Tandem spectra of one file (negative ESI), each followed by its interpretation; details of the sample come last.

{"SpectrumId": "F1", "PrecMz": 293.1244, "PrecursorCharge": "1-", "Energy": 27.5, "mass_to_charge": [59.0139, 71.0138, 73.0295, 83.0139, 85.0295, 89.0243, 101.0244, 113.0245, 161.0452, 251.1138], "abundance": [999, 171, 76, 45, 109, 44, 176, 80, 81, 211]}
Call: The ion is C12H21O8-. Confidence 1.00.
Peaks:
- 59.0139: C2H3O2-
- 71.0138: C3H3O2-
- 73.0295: C3H5O2-
- 83.0139: C4H3O2-
- 85.0295: C4H5O2-
- 89.0243: C3H5O3-
- 101.0244: C4H5O3-
- 113.0245: C5H5O3-
- 161.0452: C6H9O5-
- 251.1138: C10H19O7-

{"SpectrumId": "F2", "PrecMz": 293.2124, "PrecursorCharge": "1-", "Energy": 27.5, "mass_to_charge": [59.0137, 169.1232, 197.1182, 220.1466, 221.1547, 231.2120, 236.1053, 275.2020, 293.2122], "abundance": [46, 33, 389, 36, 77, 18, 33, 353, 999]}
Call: The ion is C18H29O3-. Confidence 1.00.
Peaks:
- 59.0137: C2H3O2-
- 169.1232: C10H17O2-
- 197.1182: C11H17O3-
- 221.1547: C14H21O2-
- 231.2120: C17H27-
- 275.2020: C18H27O2-
- 293.2122: C18H29O3- (precursor)

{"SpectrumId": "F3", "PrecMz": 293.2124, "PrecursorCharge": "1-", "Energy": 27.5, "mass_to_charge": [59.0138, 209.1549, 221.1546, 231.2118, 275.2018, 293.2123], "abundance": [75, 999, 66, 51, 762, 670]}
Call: The ion is C18H29O3-. Confidence 1.00.
Peaks:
- 59.0138: C2H3O2-
- 209.1549: C13H21O2-
- 221.1546: C14H21O2-
- 231.2118: C17H27-
- 275.2018: C18H27O2-
- 293.2123: C18H29O3- (precursor)

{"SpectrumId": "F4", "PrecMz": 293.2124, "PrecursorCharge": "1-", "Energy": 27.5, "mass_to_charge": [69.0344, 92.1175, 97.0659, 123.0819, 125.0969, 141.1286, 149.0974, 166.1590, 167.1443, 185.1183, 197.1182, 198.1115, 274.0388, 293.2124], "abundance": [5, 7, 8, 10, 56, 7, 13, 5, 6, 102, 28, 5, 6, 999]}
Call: The ion is C18H29O3-. Confidence 1.00.
Peaks:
- 69.0344: C4H5O-
- 97.0659: C6H9O-
- 123.0819: C8H11O-
- 125.0969: C8H13O-
- 141.1286: C9H17O-
- 149.0974: C10H13O-
- 167.1443: C11H19O-
- 185.1183: C10H17O3-
- 197.1182: C11H17O3-
- 293.2124: C18H29O3- (precursor)

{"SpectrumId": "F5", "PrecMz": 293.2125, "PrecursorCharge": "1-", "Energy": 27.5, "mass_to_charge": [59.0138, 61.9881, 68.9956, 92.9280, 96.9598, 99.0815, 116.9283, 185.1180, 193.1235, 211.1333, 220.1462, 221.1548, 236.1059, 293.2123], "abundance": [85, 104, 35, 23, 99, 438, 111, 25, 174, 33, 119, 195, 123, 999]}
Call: The ion is C18H29O3-. Confidence 1.00.
Peaks:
- 59.0138: C2H3O2-
- 99.0815: C6H11O-
- 185.1180: C10H17O3-
- 193.1235: C12H17O2-
- 211.1333: C12H19O3-
- 220.1462: C14H20O2-•
- 221.1548: C14H21O2-
- 293.2123: C18H29O3- (precursor)

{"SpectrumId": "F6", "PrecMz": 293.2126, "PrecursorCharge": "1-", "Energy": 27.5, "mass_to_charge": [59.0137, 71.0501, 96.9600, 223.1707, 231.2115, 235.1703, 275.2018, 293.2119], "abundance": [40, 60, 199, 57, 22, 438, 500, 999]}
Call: The ion is C18H29O3-. Likely class: Fatty Acyls. Confidence 1.00.
Peaks:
- 59.0137: C2H3O2-
- 71.0501: C4H7O-
- 223.1707: C14H23O2-
- 231.2115: C17H27-
- 235.1703: C15H23O2-
- 275.2018: C18H27O2-
- 293.2119: C18H29O3- (precursor)

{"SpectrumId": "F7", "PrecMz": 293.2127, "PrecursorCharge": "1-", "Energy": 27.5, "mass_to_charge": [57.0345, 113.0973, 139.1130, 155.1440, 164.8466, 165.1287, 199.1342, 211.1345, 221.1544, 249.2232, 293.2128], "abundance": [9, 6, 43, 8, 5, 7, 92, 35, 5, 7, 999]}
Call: The ion is C18H29O3-. Likely class: Fatty Acyls. Confidence 1.00.
Peaks:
- 57.0345: C3H5O-
- 113.0973: C7H13O-
- 139.1130: C9H15O-
- 155.1440: C10H19O-
- 165.1287: C11H17O-
- 199.1342: C11H19O3-
- 211.1345: C12H19O3-
- 221.1544: C14H21O2-
- 293.2128: C18H29O3- (precursor)

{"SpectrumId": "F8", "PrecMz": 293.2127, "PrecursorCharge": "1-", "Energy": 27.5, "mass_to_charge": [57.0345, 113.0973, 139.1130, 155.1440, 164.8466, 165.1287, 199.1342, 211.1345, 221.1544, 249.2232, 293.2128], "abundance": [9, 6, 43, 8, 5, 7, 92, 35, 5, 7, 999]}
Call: The ion is C18H29O3-. Likely class: Fatty Acyls. Confidence 1.00.
Peaks:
- 57.0345: C3H5O-
- 113.0973: C7H13O-
- 139.1130: C9H15O-
- 155.1440: C10H19O-
- 165.1287: C11H17O-
- 199.1342: C11H19O3-
- 211.1345: C12H19O3-
- 221.1544: C14H21O2-
- 293.2128: C18H29O3- (precursor)

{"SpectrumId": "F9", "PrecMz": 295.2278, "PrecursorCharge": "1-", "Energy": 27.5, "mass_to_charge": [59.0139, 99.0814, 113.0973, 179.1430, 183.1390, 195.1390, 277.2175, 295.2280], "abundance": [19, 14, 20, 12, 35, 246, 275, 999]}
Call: The ion is C18H31O3-. Confidence 1.00.
Peaks:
- 59.0139: C2H3O2-
- 99.0814: C6H11O-
- 113.0973: C7H13O-
- 179.1430: C12H19O-
- 183.1390: C11H19O2-
- 195.1390: C12H19O2-
- 277.2175: C18H29O2-
- 295.2280: C18H31O3- (precursor)

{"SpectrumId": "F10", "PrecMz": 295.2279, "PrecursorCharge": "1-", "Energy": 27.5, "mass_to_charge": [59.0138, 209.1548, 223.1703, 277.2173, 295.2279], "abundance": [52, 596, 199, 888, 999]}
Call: The ion is C18H31O3-. Confidence 1.00.
Peaks:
- 59.0138: C2H3O2-
- 209.1548: C13H21O2-
- 223.1703: C14H23O2-
- 277.2173: C18H29O2-
- 295.2279: C18H31O3- (precursor)

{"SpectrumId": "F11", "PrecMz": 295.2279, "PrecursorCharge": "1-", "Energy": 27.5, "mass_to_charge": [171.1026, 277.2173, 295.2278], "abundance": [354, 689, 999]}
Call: The ion is C18H31O3-. Likely class: Fatty Acyls. Confidence 1.00.
Peaks:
- 171.1026: C9H15O3-
- 277.2173: C18H29O2-
- 295.2278: C18H31O3- (precursor)

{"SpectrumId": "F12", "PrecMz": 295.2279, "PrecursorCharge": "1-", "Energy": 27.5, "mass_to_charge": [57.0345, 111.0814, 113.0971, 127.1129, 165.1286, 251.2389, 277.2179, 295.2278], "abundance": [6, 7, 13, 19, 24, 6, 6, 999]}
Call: The ion is C18H31O3-. Likely class: Fatty Acyls. Confidence 1.00.
Peaks:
- 57.0345: C3H5O-
- 111.0814: C7H11O-
- 113.0971: C7H13O-
- 127.1129: C8H15O-
- 165.1286: C11H17O-
- 295.2278: C18H31O3- (precursor)

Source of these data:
Study organism: Zea mays
Mass spectrometer: Q Exactive
Project: Reference metabolome of Zea mays, several tissues, redundant spectra removed
